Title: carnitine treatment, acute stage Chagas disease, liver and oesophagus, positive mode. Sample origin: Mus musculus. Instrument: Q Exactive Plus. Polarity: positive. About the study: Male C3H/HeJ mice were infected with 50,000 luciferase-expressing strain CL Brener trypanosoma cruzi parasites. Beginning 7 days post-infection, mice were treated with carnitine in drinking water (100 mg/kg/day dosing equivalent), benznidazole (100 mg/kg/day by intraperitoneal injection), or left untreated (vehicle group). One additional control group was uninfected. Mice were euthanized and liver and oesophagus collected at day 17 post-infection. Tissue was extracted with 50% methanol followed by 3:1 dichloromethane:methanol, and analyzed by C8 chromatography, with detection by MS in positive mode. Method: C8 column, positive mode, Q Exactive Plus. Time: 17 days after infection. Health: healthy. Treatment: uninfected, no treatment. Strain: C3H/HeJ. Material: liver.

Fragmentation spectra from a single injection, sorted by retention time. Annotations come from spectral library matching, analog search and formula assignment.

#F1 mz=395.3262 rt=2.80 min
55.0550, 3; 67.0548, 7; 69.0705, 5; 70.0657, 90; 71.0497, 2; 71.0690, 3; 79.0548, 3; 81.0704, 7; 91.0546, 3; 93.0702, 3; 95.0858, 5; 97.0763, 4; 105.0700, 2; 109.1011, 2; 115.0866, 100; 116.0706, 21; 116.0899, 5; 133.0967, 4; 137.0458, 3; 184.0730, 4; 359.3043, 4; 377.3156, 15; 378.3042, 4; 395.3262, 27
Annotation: Likely formula C23H42N2O3 ([M+H]+, ion C23H43N2O3+). Class: Carboxylic acids and derivatives.
Peaks: 67.0548: C5H7+ | 69.0705: C5H9+ | 70.0657: C4H8N+ | 81.0704: C6H9+ | 95.0858: C7H11+ | 115.0866: C5H11N2O+ | 116.0706: C5H10NO2+ | 133.0967: C5H13N2O2+ | 377.3156: C23H41N2O2+ (H2O lost) | 395.3262: C23H43N2O3+ (precursor)

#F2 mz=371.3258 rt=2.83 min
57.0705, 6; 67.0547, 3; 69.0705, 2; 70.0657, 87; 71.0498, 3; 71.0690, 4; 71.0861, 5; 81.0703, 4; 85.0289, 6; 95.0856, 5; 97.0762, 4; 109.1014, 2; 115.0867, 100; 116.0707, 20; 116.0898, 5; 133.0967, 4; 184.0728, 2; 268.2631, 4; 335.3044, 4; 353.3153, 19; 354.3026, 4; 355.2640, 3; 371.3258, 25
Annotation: [M+H]+ of C21H42N2O3. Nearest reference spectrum Ornithine-C16:0, CCCCCCCCCCCCCCCC(=O)NC(CCCN)C(=O)O; the fit is partial, so an isomer is as likely. Branching and double-bond position are not determined by this spectrum.
Peaks: 57.0705: C4H9+ | 67.0547: C5H7+ | 70.0657: C4H8N+ | 71.0498: C4H7O+ | 71.0861: C5H11+ | 81.0703: C6H9+ | 95.0856: C7H11+ | 97.0762: C5H9N2+ | 109.1014: C8H13+ | 115.0867: C5H11N2O+ | 116.0707: C5H10NO2+ | 133.0967: C5H13N2O2+ | 371.3258: C21H43N2O3+ (precursor)

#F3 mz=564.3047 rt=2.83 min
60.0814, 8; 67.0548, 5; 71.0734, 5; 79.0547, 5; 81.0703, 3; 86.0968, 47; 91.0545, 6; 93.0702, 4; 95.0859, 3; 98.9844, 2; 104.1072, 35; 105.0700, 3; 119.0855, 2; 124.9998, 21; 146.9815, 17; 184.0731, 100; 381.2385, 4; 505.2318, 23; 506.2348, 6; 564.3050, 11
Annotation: Ion formula C28H48NNaO7P+; adduct and structure open. Class: Glycerophospholipids.
Peaks: 60.0814: C3H10N+ | 67.0548: C5H7+ | 79.0547: C6H7+ | 86.0968: C5H12N+ | 91.0545: C7H7+ | 104.1072: C5H14NO+ | 146.9815: C2H5NaO4P+ | 505.2318: C25H39NaO7P+ (C3H9N lost) | 564.3050: C28H48NNaO7P+ (precursor)

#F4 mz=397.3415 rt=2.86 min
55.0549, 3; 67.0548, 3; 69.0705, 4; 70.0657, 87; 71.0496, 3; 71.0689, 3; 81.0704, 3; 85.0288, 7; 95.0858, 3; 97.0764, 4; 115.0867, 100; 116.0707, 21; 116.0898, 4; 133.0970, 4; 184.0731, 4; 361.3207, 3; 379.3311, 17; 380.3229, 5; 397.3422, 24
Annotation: Likely formula C23H44N2O3 ([M+H]+, ion C23H45N2O3+). Class: Carboxylic acids and derivatives.
Peaks: 70.0657: C4H8N+ | 85.0288: C4H5O2+ | 115.0867: C5H11N2O+ | 116.0707: C5H10NO2+ | 133.0970: C5H13N2O2+ | 379.3311: C23H43N2O2+ (H2O lost) | 397.3422: C23H45N2O3+ (precursor)

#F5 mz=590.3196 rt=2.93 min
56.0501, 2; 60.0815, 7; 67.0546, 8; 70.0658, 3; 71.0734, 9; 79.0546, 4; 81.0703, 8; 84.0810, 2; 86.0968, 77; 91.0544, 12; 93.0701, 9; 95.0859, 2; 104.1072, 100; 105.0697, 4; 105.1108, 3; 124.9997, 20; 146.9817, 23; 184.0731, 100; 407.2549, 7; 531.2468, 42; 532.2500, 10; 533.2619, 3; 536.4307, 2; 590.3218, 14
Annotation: Ion formula C30H50NNaO7P+; adduct and structure open. Class: Glycerophospholipids.
Peaks: 60.0815: C3H10N+ | 67.0546: C5H7+ | 79.0546: C6H7+ | 81.0703: C6H9+ | 86.0968: C5H12N+ | 91.0544: C7H7+ | 93.0701: C7H9+ | 104.1072: C5H14NO+ | 146.9817: C2H5NaO4P+ | 531.2468: C27H41NaO7P+ (C3H9N lost) | 590.3218: C30H50NNaO7P+ (precursor)

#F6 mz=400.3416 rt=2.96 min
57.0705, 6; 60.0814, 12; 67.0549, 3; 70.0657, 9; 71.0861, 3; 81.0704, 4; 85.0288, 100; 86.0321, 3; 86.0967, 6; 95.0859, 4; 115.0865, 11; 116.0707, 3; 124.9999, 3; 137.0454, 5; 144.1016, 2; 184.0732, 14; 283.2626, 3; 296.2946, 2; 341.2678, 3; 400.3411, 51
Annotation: Lipid: CAR 16:0 (C23H45NO4, [M+H]+).
Peaks: 57.0705: C4H9+ | 60.0814: C3H10N+ | 70.0657: C4H8N+ | 85.0288: C4H5O2+ | 86.0967: C5H12N+ | 400.3411: C23H46NO4+ (precursor)

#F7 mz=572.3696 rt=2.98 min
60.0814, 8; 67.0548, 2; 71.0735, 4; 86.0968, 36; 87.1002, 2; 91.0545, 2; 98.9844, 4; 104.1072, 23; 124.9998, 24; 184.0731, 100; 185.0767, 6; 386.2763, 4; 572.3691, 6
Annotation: Ion formula C28H56NNaO7P+; adduct and structure open. Class: Glycerophospholipids. This ion alone may not settle the call.
Peaks: 60.0814: C3H10N+ | 86.0968: C5H12N+ | 104.1072: C5H14NO+ | 572.3691: C28H56NNaO7P+ (precursor)

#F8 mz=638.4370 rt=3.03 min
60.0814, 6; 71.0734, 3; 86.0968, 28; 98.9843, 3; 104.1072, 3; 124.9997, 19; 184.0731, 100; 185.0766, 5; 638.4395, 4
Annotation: Ion formula C32H65NO9P+; adduct and structure open. Class: Glycerophospholipids.
Peaks: 60.0814: C3H10N+ | 86.0968: C5H12N+ | 124.9997: C2H6O4P+ | 184.0731: C5H15NO4P+ | 638.4395: C32H65NO9P+ (precursor)

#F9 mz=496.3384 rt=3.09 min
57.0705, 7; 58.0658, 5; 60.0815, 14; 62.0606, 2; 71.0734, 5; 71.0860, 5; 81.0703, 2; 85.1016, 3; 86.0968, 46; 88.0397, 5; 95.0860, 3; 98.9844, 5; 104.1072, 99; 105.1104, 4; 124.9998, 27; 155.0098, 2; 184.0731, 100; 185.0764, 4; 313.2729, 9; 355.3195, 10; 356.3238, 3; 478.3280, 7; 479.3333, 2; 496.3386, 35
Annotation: Ion formula C24H51NO7P+; adduct and structure open. Class: Glycerophospholipids.
Peaks: 57.0705: C4H9+ | 58.0658: C3H8N+ | 60.0815: C3H10N+ | 71.0860: C5H11+ | 86.0968: C5H12N+ | 88.0397: C3H6NO2+ | 98.9844: H4O4P+ | 104.1072: C5H14NO+ | 124.9998: C2H6O4P+ | 184.0731: C5H15NO4P+ | 313.2729: C19H37O3+ (C5H14NO4P lost) | 355.3195: C22H43O3+ (C2H8NO4P lost) | 478.3280: C24H49NO6P+ (H2O lost) | 496.3386: C24H51NO7P+ (precursor)

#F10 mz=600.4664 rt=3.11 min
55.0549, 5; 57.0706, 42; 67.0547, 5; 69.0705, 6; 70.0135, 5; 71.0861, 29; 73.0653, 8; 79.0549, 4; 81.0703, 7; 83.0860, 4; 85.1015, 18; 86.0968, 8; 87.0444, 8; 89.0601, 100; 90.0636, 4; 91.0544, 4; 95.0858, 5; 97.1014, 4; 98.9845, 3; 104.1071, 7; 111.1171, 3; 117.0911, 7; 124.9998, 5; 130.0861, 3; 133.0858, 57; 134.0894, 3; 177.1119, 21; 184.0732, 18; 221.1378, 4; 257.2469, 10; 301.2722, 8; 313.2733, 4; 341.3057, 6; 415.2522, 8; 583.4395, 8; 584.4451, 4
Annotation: Ion formula C30H66NO10+; adduct and structure open. Class: Organooxygen compounds.
Peaks: 55.0549: C4H7+ | 57.0706: C4H9+ | 67.0547: C5H7+ | 69.0705: C5H9+ | 71.0861: C5H11+ | 73.0653: C4H9O+ | 79.0549: C6H7+ | 81.0703: C6H9+ | 85.1015: C6H13+ | 87.0444: C4H7O2+ | 89.0601: C4H9O2+ | 91.0544: C7H7+ | 95.0858: C7H11+ | 97.1014: C7H13+ | 117.0911: C6H13O2+ | 133.0858: C6H13O3+ | 177.1119: C8H17O4+ | 184.0732: C9H12O4+• | 221.1378: C10H21O5+ | 257.2469: C16H33O2+ | 313.2733: C19H37O3+ | 415.2522: C18H39O10+ (C12H27N lost) | 583.4395: C30H63O10+ (NH3 lost)

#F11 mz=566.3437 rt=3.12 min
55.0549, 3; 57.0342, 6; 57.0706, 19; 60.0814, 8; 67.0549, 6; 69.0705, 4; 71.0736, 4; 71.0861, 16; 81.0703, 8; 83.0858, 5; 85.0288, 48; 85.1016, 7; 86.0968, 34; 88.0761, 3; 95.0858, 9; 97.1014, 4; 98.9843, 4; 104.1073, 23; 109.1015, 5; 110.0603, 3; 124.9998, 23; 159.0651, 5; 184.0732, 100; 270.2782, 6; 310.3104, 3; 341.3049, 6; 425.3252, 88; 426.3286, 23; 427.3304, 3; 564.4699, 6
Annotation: Ion formula C27H53NO9P+; adduct and structure open. Class: Glycerophospholipids.
Peaks: 57.0342: C3H5O+ | 57.0706: C4H9+ | 60.0814: C3H10N+ | 67.0549: C5H7+ | 71.0861: C5H11+ | 81.0703: C6H9+ | 83.0858: C6H11+ | 85.0288: C4H5O2+ | 85.1016: C6H13+ | 86.0968: C5H12N+ | 95.0858: C7H11+ | 104.1073: C5H14NO+ | 109.1015: C8H13+ | 124.9998: C2H6O4P+ | 159.0651: C7H11O4+ | 184.0732: C5H15NO4P+ | 270.2782: C17H36NO+ | 341.3049: C21H41O3+ | 425.3252: C25H45O5+ (C2H8NO4P lost)

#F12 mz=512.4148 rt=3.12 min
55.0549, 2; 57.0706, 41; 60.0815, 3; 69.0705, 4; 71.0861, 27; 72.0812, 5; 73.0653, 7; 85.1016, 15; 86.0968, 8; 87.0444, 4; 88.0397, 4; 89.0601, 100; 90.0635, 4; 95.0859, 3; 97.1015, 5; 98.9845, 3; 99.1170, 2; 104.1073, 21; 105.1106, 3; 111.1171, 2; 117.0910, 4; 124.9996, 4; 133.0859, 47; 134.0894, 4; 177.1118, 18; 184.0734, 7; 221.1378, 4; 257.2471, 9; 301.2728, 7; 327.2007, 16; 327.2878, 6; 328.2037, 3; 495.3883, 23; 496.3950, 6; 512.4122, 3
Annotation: Ion formula C26H58NO8+; adduct and structure open. Class: Organooxygen compounds.
Peaks: 57.0706: C4H9+ | 71.0861: C5H11+ | 73.0653: C4H9O+ | 85.1016: C6H13+ | 89.0601: C4H9O2+ | 97.1015: C7H13+ | 133.0859: C6H13O3+ | 177.1118: C8H17O4+ | 221.1378: C10H21O5+ | 257.2471: C16H33O2+ | 327.2007: C14H31O8+ (C12H27N lost) | 495.3883: C26H55O8+ (NH3 lost) | 512.4122: C26H58NO8+ (precursor)

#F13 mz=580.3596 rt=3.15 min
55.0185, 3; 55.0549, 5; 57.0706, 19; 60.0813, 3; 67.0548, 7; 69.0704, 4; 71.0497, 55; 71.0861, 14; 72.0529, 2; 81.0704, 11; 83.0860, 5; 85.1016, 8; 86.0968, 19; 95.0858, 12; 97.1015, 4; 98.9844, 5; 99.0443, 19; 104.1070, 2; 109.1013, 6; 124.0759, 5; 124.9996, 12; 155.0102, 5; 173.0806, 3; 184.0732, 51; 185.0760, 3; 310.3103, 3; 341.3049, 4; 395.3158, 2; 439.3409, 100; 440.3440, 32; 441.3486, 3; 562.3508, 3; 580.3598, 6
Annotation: Ion formula C28H55NO9P+; adduct and structure open. Class: Glycerophospholipids.
Peaks: 55.0549: C4H7+ | 57.0706: C4H9+ | 67.0548: C5H7+ | 69.0704: C5H9+ | 71.0497: C4H7O+ | 71.0861: C5H11+ | 81.0704: C6H9+ | 83.0860: C6H11+ | 85.1016: C6H13+ | 86.0968: C5H12N+ | 95.0858: C7H11+ | 97.1015: C7H13+ | 98.9844: H4O4P+ | 99.0443: C5H7O2+ | 109.1013: C8H13+ | 124.0759: C7H10NO+ | 124.9996: C2H6O4P+ | 155.0102: C3H8O5P+ | 184.0732: C5H15NO4P+ | 439.3409: C26H47O5+ (C2H8NO4P lost) | 580.3598: C28H55NO9P+ (precursor)

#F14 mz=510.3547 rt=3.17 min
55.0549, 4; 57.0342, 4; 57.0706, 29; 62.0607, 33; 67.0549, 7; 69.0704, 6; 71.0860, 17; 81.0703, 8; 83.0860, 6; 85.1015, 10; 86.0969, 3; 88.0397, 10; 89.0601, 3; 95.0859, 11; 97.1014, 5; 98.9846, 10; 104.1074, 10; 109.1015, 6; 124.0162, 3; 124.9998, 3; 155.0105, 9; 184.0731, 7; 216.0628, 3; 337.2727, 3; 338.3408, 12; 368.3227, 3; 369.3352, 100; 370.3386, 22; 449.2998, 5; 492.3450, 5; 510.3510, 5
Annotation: Ion formula C25H53NO7P+; adduct and structure open. Class: Glycerophospholipids.
Peaks: 57.0706: C4H9+ | 62.0607: C2H8NO+ | 67.0549: C5H7+ | 69.0704: C5H9+ | 71.0860: C5H11+ | 81.0703: C6H9+ | 83.0860: C6H11+ | 85.1015: C6H13+ | 88.0397: C3H6NO2+ | 95.0859: C7H11+ | 97.1014: C7H13+ | 98.9846: H4O4P+ | 104.1074: C5H14NO+ | 109.1015: C8H13+ | 155.0105: C3H8O5P+ | 184.0731: C5H15NO4P+ | 338.3408: C22H44NO+ (C3H9O6P lost) | 369.3352: C23H45O3+ (C2H8NO4P lost) | 492.3450: C25H51NO6P+ (H2O lost) | 510.3510: C25H53NO7P+ (precursor)

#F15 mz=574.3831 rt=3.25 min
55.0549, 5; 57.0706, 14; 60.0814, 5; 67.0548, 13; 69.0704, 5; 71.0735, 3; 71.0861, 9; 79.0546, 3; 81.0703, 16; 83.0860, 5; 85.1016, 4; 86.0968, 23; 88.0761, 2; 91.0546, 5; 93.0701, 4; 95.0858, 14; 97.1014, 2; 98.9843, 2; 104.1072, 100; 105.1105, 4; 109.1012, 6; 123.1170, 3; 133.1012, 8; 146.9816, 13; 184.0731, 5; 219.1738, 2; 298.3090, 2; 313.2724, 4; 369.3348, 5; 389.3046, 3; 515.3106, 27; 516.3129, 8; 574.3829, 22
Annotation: Likely formula C28H58NO7P ([M+Na]+, ion C28H58NNaO7P+). Class: Glycerophospholipids.
Peaks: 55.0549: C4H7+ | 57.0706: C4H9+ | 60.0814: C3H10N+ | 67.0548: C5H7+ | 69.0704: C5H9+ | 71.0861: C5H11+ | 81.0703: C6H9+ | 83.0860: C6H11+ | 85.1016: C6H13+ | 86.0968: C5H12N+ | 91.0546: C7H7+ | 93.0701: C7H9+ | 95.0858: C7H11+ | 104.1072: C5H14NO+ | 109.1012: C8H13+ | 133.1012: C10H13+ | 146.9816: C2H5NaO4P+ | 369.3348: C23H45O3+ | 515.3106: C25H49NaO7P+ (C3H9N lost) | 574.3829: C28H58NNaO7P+ (precursor)

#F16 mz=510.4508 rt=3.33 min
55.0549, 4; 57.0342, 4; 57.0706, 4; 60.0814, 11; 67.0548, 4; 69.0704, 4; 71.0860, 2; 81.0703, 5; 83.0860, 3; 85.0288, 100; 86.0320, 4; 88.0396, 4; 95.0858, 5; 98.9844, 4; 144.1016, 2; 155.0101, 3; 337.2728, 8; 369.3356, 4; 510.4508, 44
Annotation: Lipid: CAR 24:1 (C31H59NO4, [M+H]+). The chain is known only by its carbons and double bonds.
Peaks: 57.0342: C3H5O+ | 60.0814: C3H10N+ | 67.0548: C5H7+ | 69.0704: C5H9+ | 81.0703: C6H9+ | 85.0288: C4H5O2+ | 88.0396: C3H6NO2+ | 95.0858: C7H11+ | 337.2728: C21H37O3+ (C10H23NO lost) | 369.3356: C23H45O3+ (C8H15NO lost) | 510.4508: C31H60NO4+ (precursor)

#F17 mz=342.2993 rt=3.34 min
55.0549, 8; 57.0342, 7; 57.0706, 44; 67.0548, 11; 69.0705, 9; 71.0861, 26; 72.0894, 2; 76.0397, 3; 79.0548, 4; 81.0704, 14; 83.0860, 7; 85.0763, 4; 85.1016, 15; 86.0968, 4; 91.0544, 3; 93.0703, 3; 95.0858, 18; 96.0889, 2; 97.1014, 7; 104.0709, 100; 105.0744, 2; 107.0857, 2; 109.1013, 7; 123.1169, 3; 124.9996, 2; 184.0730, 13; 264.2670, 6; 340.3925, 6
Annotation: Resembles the [M+H]+ spectrum of C16-HSL (CCCCCCCCCCCCCCCC(=O)NC1CCOC1=O, m/z 340.2846); the precursor differs by +H2. (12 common, 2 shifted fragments) That gives C20H39NO3 ([M+H]+). The formula is firmer than the structure.
Peaks: 55.0549: C4H7+ | 57.0706: C4H9+ | 67.0548: C5H7+ | 69.0705: C5H9+ | 71.0861: C5H11+ | 76.0397: C2H6NO2+ | 81.0704: C6H9+ | 83.0860: C6H11+ | 85.1016: C6H13+ | 95.0858: C7H11+ | 97.1014: C7H13+ | 104.0709: C4H10NO2+ | 109.1013: C8H13+ | 123.1169: C9H15+

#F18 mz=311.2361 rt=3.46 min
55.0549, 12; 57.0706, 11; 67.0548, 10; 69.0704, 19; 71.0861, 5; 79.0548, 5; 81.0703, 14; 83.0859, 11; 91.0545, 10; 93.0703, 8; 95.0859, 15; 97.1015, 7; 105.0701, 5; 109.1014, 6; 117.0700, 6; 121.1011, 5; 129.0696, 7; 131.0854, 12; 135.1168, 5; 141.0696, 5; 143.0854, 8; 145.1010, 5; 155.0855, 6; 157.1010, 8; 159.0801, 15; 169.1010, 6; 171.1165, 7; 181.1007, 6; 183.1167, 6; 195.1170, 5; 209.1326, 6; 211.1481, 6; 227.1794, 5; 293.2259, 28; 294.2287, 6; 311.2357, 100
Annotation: Best ion formula, uncertain: C22H31O+.
Peaks: 55.0549: C4H7+ | 57.0706: C4H9+ | 67.0548: C5H7+ | 69.0704: C5H9+ | 71.0861: C5H11+ | 79.0548: C6H7+ | 81.0703: C6H9+ | 83.0859: C6H11+ | 91.0545: C7H7+ | 93.0703: C7H9+ | 95.0859: C7H11+ | 97.1015: C7H13+ | 105.0701: C8H9+ | 109.1014: C8H13+ | 117.0700: C9H9+ (C13H22O lost) | 121.1011: C9H13+ (C13H18O lost) | 129.0696: C10H9+ (C12H22O lost) | 131.0854: C10H11+ (C12H20O lost) | 135.1168: C10H15+ (C12H16O lost) | 141.0696: C11H9+ (C11H22O lost) | 143.0854: C11H11+ (C11H20O lost) | 145.1010: C11H13+ (C11H18O lost) | 155.0855: C12H11+ (C10H20O lost) | 157.1010: C12H13+ (C10H18O lost) | 159.0801: C11H11O+ (C11H20 lost) | 169.1010: C13H13+ (C9H18O lost) | 171.1165: C13H15+ (C9H16O lost) | 181.1007: C14H13+ (C8H18O lost) | 183.1167: C14H15+ (C8H16O lost) | 195.1170: C15H15+ (C7H16O lost) | 209.1326: C16H17+ (C6H14O lost) | 211.1481: C16H19+ (C6H12O lost) | 227.1794: C17H23+ (C5H8O lost) | 293.2259: C22H29+ (H2O lost) | 311.2357: C22H31O+ (precursor)
